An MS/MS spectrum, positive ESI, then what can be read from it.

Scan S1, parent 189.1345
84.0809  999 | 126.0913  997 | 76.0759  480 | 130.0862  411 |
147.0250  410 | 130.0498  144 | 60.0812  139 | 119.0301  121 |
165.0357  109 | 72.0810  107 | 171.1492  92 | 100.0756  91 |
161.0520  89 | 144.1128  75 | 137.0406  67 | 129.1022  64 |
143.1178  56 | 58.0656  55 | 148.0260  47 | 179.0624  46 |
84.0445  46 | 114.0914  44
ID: Composition C7H17N4O2+; not identified further. Class: Carboxylic acids and derivatives. It comes off at 20 s.
Peak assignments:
- m/z 144.1128 C6H14N3O+
- m/z 130.0862 C6H12NO2+
- m/z 129.1022 C6H13N2O+
- m/z 114.0914 C6H12NO+
- m/z 100.0756 C5H10NO+
- m/z 84.0809 C5H10N+
- m/z 84.0445 C4H6NO+
- m/z 76.0759 C3H10NO+
- m/z 72.0810 C4H10N+
- m/z 60.0812 C3H10N+
- m/z 58.0656 C3H8N+

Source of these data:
Organism: Homo sapiens
Acquired on: Q Exactive
Material: urine
Method: C18 RP-UHPLC, positive mode, Q Exactive
Study: IIN - Seed Urine Data
